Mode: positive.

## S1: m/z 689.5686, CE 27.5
57.070|132 C4H9+
67.055|30 C5H7+
71.086|74 C5H11+
81.070|38 C6H9+
83.086|38 C6H11+
85.102|54 C6H13+
91.950|32
95.086|111 C7H11+
97.102|30 C7H13+
109.101|87 C8H13+
123.117|36 C9H15+
127.113|61 C8H15O+
137.134|25 C10H17+
183.175|75 C12H23O+
211.208|31 C14H27O+
383.316|80
405.300|88 C23H42NaO4+
411.349|75
433.330|66 C25H46NaO4+
439.379|142
461.358|121 C27H50NaO4+
467.411|246
489.393|226 C29H54NaO4+
495.445|39 C31H59O4+
517.427|43 C31H58NaO4+
523.473|84
545.459|39 C33H62NaO4+
689.571|999 precursor
Identity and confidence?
Likely formula C41H78O6 ([M+Na]+, ion C41H78NaO6+). Likely class: Glycerolipids. Elutes at 1076 s.

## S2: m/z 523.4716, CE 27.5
55.055|99 C4H7+
57.070|999 C4H9+
67.055|167 C5H7+
69.070|216 C5H9+
71.086|937 C5H11+
81.070|529 C6H9+
83.086|466 C6H11+
85.101|748 C6H13+
91.949|178
91.954|175
95.086|968 C7H11+
97.101|276 C7H13+
109.101|657 C8H13+
111.117|139 C8H15+
123.117|237 C9H15+
137.133|115 C10H17+
183.175|312 C12H23O+
199.807|83
211.207|110 C14H27O+
220.894|99
238.874|79
281.955|82
523.472|636 precursor
Best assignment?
Likely formula C33H64O5 ([M+H-H2O]+, ion C33H63O4+). Likely class: Glycerolipids. Elutes at 1076 s.

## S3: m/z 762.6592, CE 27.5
57.070|239 C4H9+
67.054|198 C5H7+
69.070|143 C5H9+
71.086|258 C5H11+
81.070|380 C6H9+
83.086|249 C6H11+
85.101|182 C6H13+
91.950|566
95.086|817 C7H11+
109.102|460 C8H13+
121.102|248 C9H13+
123.118|202 C9H15+
135.117|284 C10H15+
149.131|129
183.175|253 C12H23O+
184.074|686
209.191|193 C14H25O+
237.188|143
255.832|142
292.895|138
318.846|142
379.283|160 C23H39O4+
386.312|145
465.394|999 C29H53O4+
491.410|343 C31H55O4+
519.440|591 C33H59O4+
545.459|425 C35H61O4+
573.495|215 C37H65O4+
What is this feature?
Lipid: TG 44:3 (C47H84O6, [M+NH4]+). Elutes at 1076 s.

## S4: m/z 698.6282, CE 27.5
57.070|252 C4H9+
71.086|151 C5H11+
81.070|155 C6H9+
83.086|129 C6H11+
85.101|151 C6H13+
91.952|117
95.086|399 C7H11+
97.102|84 C7H13+
109.101|327 C8H13+
109.108|74
119.128|57
123.117|103 C9H15+
183.175|370 C12H23O+
222.184|56 C14H24NO+
247.069|71
252.850|59
439.380|715 C27H51O4+
481.426|999 C30H57O4+
Annotation?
Level 3: TG 39:0 | C42H80O6 | [M+NH4]+. Elutes at 1078 s.

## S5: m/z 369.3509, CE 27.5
81.070|122 C6H9+
91.950|175
95.086|99 C7H11+
102.101|79
107.086|133 C8H11+
109.102|233 C8H13+
111.117|95 C8H15+
121.101|92 C9H13+
123.117|100 C9H15+
135.118|218 C10H15+
147.117|231 C11H15+
161.133|211 C12H17+
175.148|151 C13H19+
215.181|163 C16H23+
215.782|84
233.966|105
259.243|109 C19H31+
369.353|999 precursor
What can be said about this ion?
Composition C27H45+; not identified further. Elutes at 1078 s.
Chance of each structure: Cholesterol, CC(C)CCCC(C)C1CCC2C3CC=C4CC(O)CCC4(C)C3CCC12C as [M+H-H2O]+ (26%); 5beta-cholestane-3alpha,7alpha-diol, CC(C)CCCC(C)C1CCC2C3C(O)CC4CC(O)CCC4(C)C3CCC12C as [M+H-2H2O]+ (10%); 5-beta-cholestan-3-beta,6-beta-diol, CC(C)CCCC(C)C1CCC2C3CC(O)C4CC(O)CCC4(C)C3CCC12C as [M+H-2H2O]+ (4%); CC(CCC(C)(C)C)C1CCC2C3CC=C4CC(O)CCC4(C)C3CCC12C as [M+H-H2O]+ (3%); not listed (57%)

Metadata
Sample origin: Mus musculus
MS platform: Thermo Q Exactive Orbitrap
Run details: medium: linoleic acid-enriched diet; material: blood plasma; treatment: vehicle; chromatography: Reversed phase; Thermo Acclaim C30 (150 x 2.1mm,3um); diet: LA; sample source: Plasma
Study: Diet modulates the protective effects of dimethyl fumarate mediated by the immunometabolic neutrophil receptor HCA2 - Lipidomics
